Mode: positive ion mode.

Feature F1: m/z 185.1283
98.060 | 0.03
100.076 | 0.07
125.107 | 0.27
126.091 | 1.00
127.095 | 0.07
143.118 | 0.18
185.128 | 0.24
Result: Composition C9H17N2O2+; not identified further. Elutes at 252 s. CE 35.
Fragment ions: 185.128 precursor; 143.118 C7H15N2O+ (loss of C2H2O); 126.091 C7H12NO+ (loss of C2H5NO); 125.107 C7H13N2+ (loss of C2H4O2); 100.076 C5H10NO+ (loss of C4H7NO)

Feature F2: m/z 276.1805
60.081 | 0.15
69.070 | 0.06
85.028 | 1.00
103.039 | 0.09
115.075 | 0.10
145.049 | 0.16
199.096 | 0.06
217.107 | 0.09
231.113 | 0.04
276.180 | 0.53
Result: Lipid: CAR 6:0;O (C13H25NO5, [M+H]+). Elutes at 260 s. CE 35.
Fragment ions: 276.180 precursor; 217.107 C10H17O5+ (loss of C3H9N); 199.096 C10H15O4+ (loss of C3H11NO); 145.049 C6H9O4+; 115.075 C6H11O2+; 103.039 C4H7O3+; 85.028 C4H5O2+; 69.070 C5H9+; 60.081 C3H10N+

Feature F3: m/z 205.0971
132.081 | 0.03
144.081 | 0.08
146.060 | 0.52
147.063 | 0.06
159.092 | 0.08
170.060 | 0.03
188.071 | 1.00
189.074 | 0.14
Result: Level 2: Tryptophan | C11H12N2O2 | [M+H]+ | NC(Cc1c[nH]c2ccccc12)C(=O)O Could also be O=C(O)CNCc1c[nH]c2ccccc12. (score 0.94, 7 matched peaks). Elutes at 260 s. CE 35.
Fragment ions: 188.071 C11H10NO2+ (loss of NH3); 170.060 C11H8NO+ (loss of H2O + NH3); 159.092 C10H11N2+ (loss of CH2O2); 146.060 C9H8NO+ (loss of C2H5NO); 144.081 C10H10N+ (loss of CH3NO2); 132.081 C9H10N+ (loss of C2H3NO2)

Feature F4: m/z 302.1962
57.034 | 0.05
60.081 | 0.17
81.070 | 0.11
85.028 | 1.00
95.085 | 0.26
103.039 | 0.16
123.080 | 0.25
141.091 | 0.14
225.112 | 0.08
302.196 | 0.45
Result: CAR 8:1;O, C15H27NO5, [M+H]+; acylcarnitine by its class-specific fragments. Only the carbons, unsaturation and extra oxygens of the chain are known. Elutes at 261 s. CE 35.
Fragment ions: 302.196 precursor; 225.112 C12H17O4+ (loss of C3H11NO); 141.091 C8H13O2+; 123.080 C8H11O+; 103.039 C4H7O3+; 95.085 C7H11+; 85.028 C4H5O2+; 81.070 C6H9+; 60.081 C3H10N+; 57.034 C3H5O+

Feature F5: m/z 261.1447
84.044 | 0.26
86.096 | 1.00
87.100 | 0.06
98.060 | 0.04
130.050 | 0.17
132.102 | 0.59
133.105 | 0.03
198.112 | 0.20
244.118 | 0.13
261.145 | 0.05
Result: Putatively gamma-Glutamylleucine (C11H20N2O5, [M+H]+): CC(C)CC(N=C(O)CCC(N)C(=O)O)C(=O)O No standard was run, so an isomer is possible. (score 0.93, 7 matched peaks). Elutes at 266 s. CE 35.
Fragment ions: 261.145 precursor; 244.118 C11H18NO5+ (loss of NH3); 198.112 C10H16NO3+ (loss of CH5NO2); 132.102 C6H14NO2+; 130.050 C5H8NO3+; 86.096 C5H12N+; 84.044 C4H6NO+

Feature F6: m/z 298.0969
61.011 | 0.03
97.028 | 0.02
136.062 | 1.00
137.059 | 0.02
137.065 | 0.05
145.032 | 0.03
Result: 5'-methylthioadenosine, C11H15N5O3S, [M+H]+, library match (level 2). SMILES CSCC1OC(n2cnc3c(N)ncnc32)C(O)C1O. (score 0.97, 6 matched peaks). Elutes at 273 s. CE 35.
Fragment ions: 145.032 C6H9O2S+; 137.059 C8H9O2+; 136.062 C5H6N5+ protonated adenine; 97.028 C5H5O2+; 61.011 C2H5S+

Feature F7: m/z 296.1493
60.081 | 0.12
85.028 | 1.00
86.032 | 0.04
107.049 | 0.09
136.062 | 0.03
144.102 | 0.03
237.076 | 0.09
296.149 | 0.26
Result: Composition C15H22NO5+; not identified further. Class: Fatty Acyls. Elutes at 273 s. CE 35.
Fragment ions: 296.149 precursor; 237.076 C12H13O5+ (loss of C3H9N); 107.049 C7H7O+; 85.028 C4H5O2+; 60.081 C3H10N+

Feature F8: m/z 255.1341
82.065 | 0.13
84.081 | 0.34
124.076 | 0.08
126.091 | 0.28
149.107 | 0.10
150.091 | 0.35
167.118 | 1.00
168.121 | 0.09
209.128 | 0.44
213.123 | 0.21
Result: Ion C12H19N2O4+, likely [M+H]+ of C12H18N2O4; structure open. Elutes at 279 s. CE 35.
Fragment ions: 213.123 C10H17N2O3+ (loss of C2H2O); 209.128 C11H17N2O2+ (loss of CH2O2); 167.118 C9H15N2O+ (loss of C3H4O3); 150.091 C9H12NO+; 149.107 C9H13N2+; 126.091 C7H12NO+; 124.076 C7H10NO+; 84.081 C5H10N+; 82.065 C5H8N+
Ranked candidates for C12H18N2O4 [M+H]+: 2-acetamido-6-(5-oxo-2H-pyrrol-1-yl)hexanoic acid, CC(=O)NC(CCCCN1CC=CC1=O)C(=O)O, p=0.31; CC#CC(=O)NCCCCC(NC(C)=O)C(=O)O (in silico), p=0.03; other, p=0.66

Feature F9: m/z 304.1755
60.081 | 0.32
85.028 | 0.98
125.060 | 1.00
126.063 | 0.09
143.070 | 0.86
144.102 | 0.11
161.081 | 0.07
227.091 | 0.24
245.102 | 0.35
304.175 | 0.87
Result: Fragments are those of a acylcarnitine. Mass fits CAR 7:1;O2, C14H25NO6, as [M+H]+. Elutes at 281 s. CE 35.
Fragment ions: 304.175 precursor; 245.102 C11H17O6+ (loss of C3H9N); 227.091 C11H15O5+ (loss of C3H11NO); 161.081 C7H13O4+; 144.102 C7H14NO2+; 143.070 C7H11O3+; 125.060 C7H9O2+; 85.028 C4H5O2+; 60.081 C3H10N+

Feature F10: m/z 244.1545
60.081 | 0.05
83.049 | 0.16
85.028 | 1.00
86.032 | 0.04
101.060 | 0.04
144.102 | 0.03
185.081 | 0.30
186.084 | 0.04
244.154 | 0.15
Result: CAR 5:1, C12H22NO4, [M]+ (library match). The chain is known only by its carbons and double bonds. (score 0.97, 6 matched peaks). Elutes at 286 s. CE 35.
Fragment ions: 244.154 precursor; 185.081 C9H13O4+ (loss of C3H9N); 144.102 C7H14NO2+; 101.060 C5H9O2+; 85.028 C4H5O2+; 83.049 C5H7O+; 60.081 C3H10N+

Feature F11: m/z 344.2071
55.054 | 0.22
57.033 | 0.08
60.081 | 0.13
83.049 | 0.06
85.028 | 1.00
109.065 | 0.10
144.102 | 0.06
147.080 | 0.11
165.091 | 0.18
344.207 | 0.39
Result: [M+H]+ of CAR 10:2;O2, C17H29NO6 (rule-based lipid annotation). Only the carbons, unsaturation and extra oxygens of the chain are known. Elutes at 291 s. CE 35.
Fragment ions: 344.207 precursor; 165.091 C10H13O2+; 147.080 C10H11O+; 144.102 C7H14NO2+; 109.065 C7H9O+; 85.028 C4H5O2+; 83.049 C5H7O+; 60.081 C3H10N+; 57.033 C3H5O+; 55.054 C4H7+

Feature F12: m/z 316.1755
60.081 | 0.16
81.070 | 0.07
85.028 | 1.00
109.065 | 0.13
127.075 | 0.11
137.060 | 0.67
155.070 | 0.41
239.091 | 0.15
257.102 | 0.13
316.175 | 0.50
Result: [M+H]+ of CAR 8:2;O2, C15H25NO6 (rule-based lipid annotation). Only the carbons, unsaturation and extra oxygens of the chain are known. Elutes at 291 s. CE 35.
Fragment ions: 316.175 precursor; 257.102 C12H17O6+ (loss of C3H9N); 239.091 C12H15O5+ (loss of C3H11NO); 155.070 C8H11O3+; 137.060 C8H9O2+; 127.075 C7H11O2+; 109.065 C7H9O+; 85.028 C4H5O2+; 81.070 C6H9+; 60.081 C3H10N+

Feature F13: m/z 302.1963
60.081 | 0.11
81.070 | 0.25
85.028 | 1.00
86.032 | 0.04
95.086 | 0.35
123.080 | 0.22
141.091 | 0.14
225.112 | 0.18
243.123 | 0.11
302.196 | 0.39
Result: acylcarnitine; CAR 8:1;O; C15H27NO5; [M+H]+. The places of the oxygens and of any double bond are not determined. Elutes at 292 s. CE 35.
Fragment ions: 302.196 precursor; 243.123 C12H19O5+ (loss of C3H9N); 225.112 C12H17O4+ (loss of C3H11NO); 141.091 C8H13O2+; 123.080 C8H11O+; 95.086 C7H11+; 85.028 C4H5O2+; 81.070 C6H9+; 60.081 C3H10N+

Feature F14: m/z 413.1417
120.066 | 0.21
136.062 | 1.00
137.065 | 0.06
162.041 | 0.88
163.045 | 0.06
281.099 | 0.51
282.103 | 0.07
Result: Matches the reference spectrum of N6-Threonylcarbamoyladenosine. Formula C15H20N6O8, ion [M+H]+, structure CC(O)C(NC(=O)Nc1ncnc2c1ncn2C1OC(CO)C(O)C1O)C(=O)O. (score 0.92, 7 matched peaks). Elutes at 295 s. CE 35.
Fragment ions: 281.099 C10H13N6O4+ (piece *n1cnc2c(NC(=O)NC(C(=O)O)C(C)O)ncnc21); 162.041 C6H4N5O+; 136.062 C5H6N5+ protonated adenine; 120.066 C4H10NO3+ (piece *NC(C(=O)O)C(C)O)

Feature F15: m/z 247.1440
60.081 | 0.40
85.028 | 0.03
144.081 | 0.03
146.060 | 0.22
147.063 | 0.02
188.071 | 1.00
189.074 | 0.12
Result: Hypaphorine, C14H18N2O2, [M+H]+, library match (level 2). SMILES C[N+](C)(C)C(Cc1c[nH]c2ccccc12)C(=O)[O-] No standard was run, so an isomer is possible. Elutes at 298 s. CE 35.
Fragment ions: 188.071 C11H10NO2+ (loss of C3H9N); 146.060 C9H8NO+; 144.081 C10H10N+; 60.081 C3H10N+ protonated trimethylamine

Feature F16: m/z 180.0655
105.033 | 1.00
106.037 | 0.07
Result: Composition C9H10NO3+; not identified further. Elutes at 301 s. CE 35.
Fragment ions: 105.033 C7H5O+ (loss of C2H5NO2)

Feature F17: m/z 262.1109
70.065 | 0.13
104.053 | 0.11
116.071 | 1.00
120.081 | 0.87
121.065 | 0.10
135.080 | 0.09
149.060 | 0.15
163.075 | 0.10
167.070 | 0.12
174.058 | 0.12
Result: Unknown. Elutes at 304 s. CE 35.

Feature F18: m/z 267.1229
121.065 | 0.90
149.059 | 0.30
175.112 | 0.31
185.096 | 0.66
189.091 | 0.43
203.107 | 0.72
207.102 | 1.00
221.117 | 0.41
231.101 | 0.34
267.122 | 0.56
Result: Best ion formula, uncertain: C14H19O5+. Elutes at 305 s. CE 35.
Fragment ions: 267.122 precursor; 231.101 C14H15O3+ (loss of 2 H2O); 221.117 C13H17O3+ (loss of CH2O2); 207.102 C12H15O3+ (loss of C2H4O2); 203.107 C13H15O2+ (loss of CH2O2 + H2O); 189.091 C12H13O2+ (loss of C2H6O3); 185.096 C13H13O+ (loss of CH6O4); 175.112 C12H15O+ (loss of C2H4O4); 149.059 C9H9O2+; 121.065 C8H9O+

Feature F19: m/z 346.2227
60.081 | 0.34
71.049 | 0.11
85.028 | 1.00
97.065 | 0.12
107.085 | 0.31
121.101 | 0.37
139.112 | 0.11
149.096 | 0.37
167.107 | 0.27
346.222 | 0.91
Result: CAR 10:1;O2, C17H31NO6, [M+H]+; acylcarnitine by its class-specific fragments. Only the carbons, unsaturation and extra oxygens of the chain are known. Elutes at 308 s. CE 35.
Fragment ions: 346.222 precursor; 167.107 C10H15O2+; 149.096 C10H13O+; 139.112 C9H15O+; 121.101 C9H13+; 107.085 C8H11+; 97.065 C6H9O+; 85.028 C4H5O2+; 71.049 C4H7O+; 60.081 C3H10N+

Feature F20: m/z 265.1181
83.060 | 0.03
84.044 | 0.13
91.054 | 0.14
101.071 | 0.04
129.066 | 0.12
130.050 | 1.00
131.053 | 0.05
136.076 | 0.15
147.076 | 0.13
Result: C13H16N2O4, seen as [M+H]+. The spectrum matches Phenylacetylglutamine, NC(=O)CCC(NC(=O)Cc1ccccc1)C(=O)O (MSI level 2). No standard was run, so an isomer is possible. Elutes at 314 s. CE 35.
Fragment ions: 147.076 C5H11N2O3+ (piece *NC(CCC(N)=O)C(=O)O); 136.076 C8H10NO+ (piece *NC(=O)Cc1ccccc1); 130.050 C5H8NO3+ (piece *C(CCC(N)=O)C(=O)O); 129.066 C5H9N2O2+; 101.071 C4H9N2O+; 91.054 C7H7+ benzyl/tropylium; 84.044 C4H6NO+; 83.060 C4H7N2+

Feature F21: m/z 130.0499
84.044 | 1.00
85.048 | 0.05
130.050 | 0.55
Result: Composition C5H8NO3+; not identified further. Class: Carboxylic acids and derivatives. May be an in-source fragment. Elutes at 315 s. CE 35.
Fragment ions: 130.050 precursor; 84.044 C4H6NO+ (loss of CH2O2)

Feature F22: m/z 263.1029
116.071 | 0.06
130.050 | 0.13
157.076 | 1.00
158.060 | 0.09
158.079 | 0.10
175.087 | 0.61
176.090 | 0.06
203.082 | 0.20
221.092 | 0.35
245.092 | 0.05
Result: Ion C13H15N2O4+, likely [M+H]+ of C13H14N2O4; structure open. Elutes at 320 s. CE 35.
Fragment ions: 245.092 C13H13N2O3+ (loss of H2O); 221.092 C11H13N2O3+ (loss of C2H2O); 203.082 C11H11N2O2+ (loss of C2H4O2); 175.087 C10H11N2O+ (loss of C3H4O3); 158.060 C10H8NO+; 157.076 C10H9N2+; 130.050 C5H8NO3+; 116.071 C5H10NO2+
Ranked candidates for C13H14N2O4 [M+H]+: CC(=O)N1C(C(=O)O)CC2(O)c3ccccc3NC12, p=0.40; 2-acetamido-3-(2-oxo-1,3-dihydroindol-3-yl)propanoic acid, CC(=O)NC(CC1C(=O)Nc2ccccc21)C(=O)O, p=0.16; other, p=0.44

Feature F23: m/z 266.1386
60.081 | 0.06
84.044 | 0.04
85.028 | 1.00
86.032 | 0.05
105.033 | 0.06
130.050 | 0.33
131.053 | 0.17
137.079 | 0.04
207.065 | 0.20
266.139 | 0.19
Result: [M]+ of C14H20NO4. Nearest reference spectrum Benzoyl-carnitine, C[N+](C)(C)CC(CC(=O)O)OC(=O)c1ccccc1; the fit is partial, so an isomer is as likely. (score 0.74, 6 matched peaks). Elutes at 320 s. CE 35.
Fragment ions: 266.139 precursor; 207.065 C11H11O4+ (loss of C3H9N); 105.033 C7H5O+; 85.028 C4H5O2+; 60.081 C3H10N+

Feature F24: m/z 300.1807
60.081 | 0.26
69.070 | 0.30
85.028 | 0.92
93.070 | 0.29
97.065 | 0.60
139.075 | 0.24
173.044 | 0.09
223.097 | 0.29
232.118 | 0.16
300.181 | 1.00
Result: acylcarnitine; CAR 8:2;O; C15H25NO5; [M+H]+. Only the carbons, unsaturation and extra oxygens of the chain are known. Elutes at 321 s. CE 35.
Fragment ions: 300.181 precursor; 232.118 C10H18NO5+ (loss of C5H8); 223.097 C12H15O4+ (loss of C3H11NO); 173.044 C7H9O5+; 139.075 C8H11O2+; 97.065 C6H9O+; 93.070 C7H9+; 85.028 C4H5O2+; 69.070 C5H9+; 60.081 C3H10N+

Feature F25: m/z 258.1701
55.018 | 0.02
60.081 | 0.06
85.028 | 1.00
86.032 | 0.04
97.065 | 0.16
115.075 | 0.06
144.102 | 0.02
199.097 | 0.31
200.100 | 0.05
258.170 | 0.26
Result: acylcarnitine; CAR 6:1; C13H23NO4; [M+H]+. Double-bond position and branching are not determined. Elutes at 327 s. CE 35.
Fragment ions: 258.170 precursor; 199.097 C10H15O4+ (loss of C3H9N); 115.075 C6H11O2+; 97.065 C6H9O+; 85.028 C4H5O2+; 60.081 C3H10N+

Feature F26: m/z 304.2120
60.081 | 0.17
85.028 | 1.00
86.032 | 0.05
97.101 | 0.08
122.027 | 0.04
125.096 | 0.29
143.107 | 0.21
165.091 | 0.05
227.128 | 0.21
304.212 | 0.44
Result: acylcarnitine; CAR 8:0;O; C15H29NO5; [M+H]+. Only the carbons, unsaturation and extra oxygens of the chain are known. Elutes at 334 s. CE 35.
Fragment ions: 304.212 precursor; 227.128 C12H19O4+ (loss of C3H11NO); 165.091 C10H13O2+; 143.107 C8H15O2+; 125.096 C8H13O+; 97.101 C7H13+; 85.028 C4H5O2+; 60.081 C3H10N+

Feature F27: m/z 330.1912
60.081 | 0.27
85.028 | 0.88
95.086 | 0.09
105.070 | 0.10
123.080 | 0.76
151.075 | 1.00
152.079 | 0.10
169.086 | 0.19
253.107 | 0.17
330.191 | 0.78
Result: CAR 9:2;O2, C16H27NO6, [M+H]+; acylcarnitine by its class-specific fragments. Only the carbons, unsaturation and extra oxygens of the chain are known. Elutes at 334 s. CE 35.
Fragment ions: 330.191 precursor; 253.107 C13H17O5+ (loss of C3H11NO); 169.086 C9H13O3+; 151.075 C9H11O2+; 123.080 C8H11O+; 105.070 C8H9+; 95.086 C7H11+; 85.028 C4H5O2+; 60.081 C3H10N+

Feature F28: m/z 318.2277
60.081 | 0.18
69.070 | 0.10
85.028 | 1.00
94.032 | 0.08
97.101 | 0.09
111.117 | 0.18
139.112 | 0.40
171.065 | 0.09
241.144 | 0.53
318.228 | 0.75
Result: Fragments are those of a acylcarnitine. Mass fits CAR 9:0;O, C16H31NO5, as [M+H]+. Elutes at 341 s. CE 35.
Fragment ions: 318.228 precursor; 241.144 C13H21O4+ (loss of C3H11NO); 171.065 C8H11O4+; 139.112 C9H15O+; 111.117 C8H15+; 97.101 C7H13+; 85.028 C4H5O2+; 69.070 C5H9+; 60.081 C3H10N+

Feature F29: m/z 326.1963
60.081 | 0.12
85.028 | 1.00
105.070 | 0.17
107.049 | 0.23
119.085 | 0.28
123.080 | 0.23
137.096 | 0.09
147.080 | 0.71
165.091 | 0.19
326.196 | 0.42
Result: [M+H]+ of CAR 10:3;O, C17H27NO5 (rule-based lipid annotation). The places of the oxygens and of any double bond are not determined. Elutes at 347 s. CE 35.
Fragment ions: 326.196 precursor; 165.091 C10H13O2+; 147.080 C10H11O+; 137.096 C9H13O+; 123.080 C8H11O+; 119.085 C9H11+; 107.049 C7H7O+; 105.070 C8H9+; 85.028 C4H5O2+; 60.081 C3H10N+

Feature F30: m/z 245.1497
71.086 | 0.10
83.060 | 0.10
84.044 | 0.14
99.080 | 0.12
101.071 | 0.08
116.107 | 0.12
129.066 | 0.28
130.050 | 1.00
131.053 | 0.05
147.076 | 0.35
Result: C11H20N2O4, [M+H]+, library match (level 2). SMILES O=C(CCCCC)NC(CCC(N)=O)C(=O)O. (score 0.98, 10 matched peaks). Elutes at 348 s. CE 35.
Fragment ions: 147.076 C5H11N2O3+ (piece *NC(CCC(N)=O)C(=O)O); 130.050 C5H8NO3+ (piece *C(CCC(N)=O)C(=O)O); 129.066 C5H9N2O2+; 116.107 C6H14NO+ (piece *NC(=O)CCCCC); 101.071 C4H9N2O+; 99.080 C6H11O+ (piece *C(=O)CCCCC); 84.044 C4H6NO+; 83.060 C4H7N2+; 71.086 C5H11+ (piece *CCCCC)

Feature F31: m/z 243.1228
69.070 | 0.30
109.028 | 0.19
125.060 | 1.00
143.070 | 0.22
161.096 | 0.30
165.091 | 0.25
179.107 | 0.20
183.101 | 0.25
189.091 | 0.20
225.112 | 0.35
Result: Composition C12H19O5+; not identified further. Elutes at 355 s. CE 35.
Fragment ions: 225.112 C12H17O4+ (loss of H2O); 189.091 C12H13O2+ (loss of 3 H2O); 183.101 C10H15O3+ (loss of C2H4O2); 179.107 C11H15O2+ (loss of CH2O2 + H2O); 165.091 C10H13O2+ (loss of C2H6O3); 161.096 C11H13O+ (loss of CH6O4); 143.070 C7H11O3+; 125.060 C7H9O2+; 109.028 C6H5O2+; 69.070 C5H9+

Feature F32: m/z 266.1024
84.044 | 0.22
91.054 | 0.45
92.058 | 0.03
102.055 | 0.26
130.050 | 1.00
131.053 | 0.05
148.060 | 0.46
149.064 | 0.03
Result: C13H15NO5, seen as [M+H]+. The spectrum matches N-Phenylacetylglutamic acid, OC(=O)C(CCC(=O)O)NC(=O)Cc1ccccc1 (MSI level 2). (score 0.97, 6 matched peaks). Elutes at 356 s. CE 35.
Fragment ions: 148.060 C5H10NO4+ (piece *NC(CCC(=O)O)C(=O)O); 130.050 C5H8NO3+; 102.055 C4H8NO2+; 91.054 C7H7+ benzyl/tropylium; 84.044 C4H6NO+

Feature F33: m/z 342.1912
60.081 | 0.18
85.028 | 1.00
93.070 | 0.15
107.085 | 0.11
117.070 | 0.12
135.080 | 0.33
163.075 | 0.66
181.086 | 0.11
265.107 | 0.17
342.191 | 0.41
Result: Level 3: CAR 10:3;O2 | C17H27NO6 | [M+H]+. Only the carbons, unsaturation and extra oxygens of the chain are known. Elutes at 358 s. CE 35.
Fragment ions: 342.191 precursor; 265.107 C14H17O5+ (loss of C3H11NO); 181.086 C10H13O3+; 163.075 C10H11O2+; 135.080 C9H11O+; 117.070 C9H9+; 107.085 C8H11+; 93.070 C7H9+; 85.028 C4H5O2+; 60.081 C3H10N+

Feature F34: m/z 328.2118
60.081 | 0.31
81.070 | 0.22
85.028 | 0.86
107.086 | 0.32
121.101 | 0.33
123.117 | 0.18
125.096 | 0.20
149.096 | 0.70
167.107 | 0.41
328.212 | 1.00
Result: CAR 10:2;O, C17H29NO5, [M+H]+; acylcarnitine by its class-specific fragments. Only the carbons, unsaturation and extra oxygens of the chain are known. Elutes at 362 s. CE 35.
Fragment ions: 328.212 precursor; 167.107 C10H15O2+; 149.096 C10H13O+; 125.096 C8H13O+; 123.117 C9H15+; 121.101 C9H13+; 107.086 C8H11+; 85.028 C4H5O2+; 81.070 C6H9+; 60.081 C3H10N+

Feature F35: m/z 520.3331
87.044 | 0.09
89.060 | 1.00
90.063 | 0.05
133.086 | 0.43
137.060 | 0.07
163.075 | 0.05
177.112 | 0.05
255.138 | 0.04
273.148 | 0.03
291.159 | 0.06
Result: Level 3: C22H46O12 | [M+NH4]+ | undecaethylene glycol or isomer | OCCOCCOCCOCCOCCOCCOCCOCCOCCOCCOCCO. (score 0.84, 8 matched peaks). Elutes at 363 s. CE 35.
Fragment ions: 177.112 C8H17O4+; 133.086 C6H13O3+; 89.060 C4H9O2+; 87.044 C4H7O2+

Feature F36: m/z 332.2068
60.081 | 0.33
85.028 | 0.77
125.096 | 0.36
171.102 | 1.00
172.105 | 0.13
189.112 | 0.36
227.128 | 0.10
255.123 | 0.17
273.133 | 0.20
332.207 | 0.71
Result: Fragments are those of a acylcarnitine. Mass fits CAR 9:1;O2, C16H29NO6, as [M+H]+. Elutes at 365 s. CE 35.
Fragment ions: 332.207 precursor; 273.133 C13H21O6+ (loss of C3H9N); 255.123 C13H19O5+ (loss of C3H11NO); 227.128 C12H19O4+; 189.112 C9H17O4+; 171.102 C9H15O3+; 125.096 C8H13O+; 85.028 C4H5O2+; 60.081 C3H10N+

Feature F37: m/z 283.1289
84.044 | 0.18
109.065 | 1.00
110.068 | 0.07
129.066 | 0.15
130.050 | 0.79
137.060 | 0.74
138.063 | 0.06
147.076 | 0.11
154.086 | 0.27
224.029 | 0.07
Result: Level 3: related to the [M+H]+ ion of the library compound, CC=CC=CC(=O)NC(CCC(N)=O)C(=O)O, with +C2H2O (+42.0106 Da). Formula C13H18N2O5, [M+H]+. Treat the relationship as a lead only. Elutes at 376 s. CE 35.
Fragment ions: 154.086 C8H12NO2+; 147.076 C5H11N2O3+; 137.060 C8H9O2+; 130.050 C5H8NO3+; 129.066 C5H9N2O2+; 109.065 C7H9O+; 84.044 C4H6NO+

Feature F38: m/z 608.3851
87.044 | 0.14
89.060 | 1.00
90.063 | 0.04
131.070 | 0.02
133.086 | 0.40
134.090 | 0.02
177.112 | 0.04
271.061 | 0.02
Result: Tentative: HO-PEG13-OH (C26H54O14, [M+NH4]+), OCCOCCOCCOCCOCCOCCOCCOCCOCCOCCOCCOCCOCCO, or a close isomer. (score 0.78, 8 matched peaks). Elutes at 380 s. CE 35.
Fragment ions: 177.112 C8H17O4+; 133.086 C6H13O3+; 89.060 C4H9O2+; 87.044 C4H7O2+

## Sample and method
Acquired on: Thermo Orbitrap Exploris 480
Preparation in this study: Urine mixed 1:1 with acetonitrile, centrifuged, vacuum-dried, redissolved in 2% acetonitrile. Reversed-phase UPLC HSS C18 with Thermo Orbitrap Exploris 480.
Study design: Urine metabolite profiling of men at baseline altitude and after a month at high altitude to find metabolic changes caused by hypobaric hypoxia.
Run type: pooled QC
Run details: chromatography: Reversed phase; ACQUITY UPLC HSS C18 (100 x 2.1mm,1.8um); material: Urine
Data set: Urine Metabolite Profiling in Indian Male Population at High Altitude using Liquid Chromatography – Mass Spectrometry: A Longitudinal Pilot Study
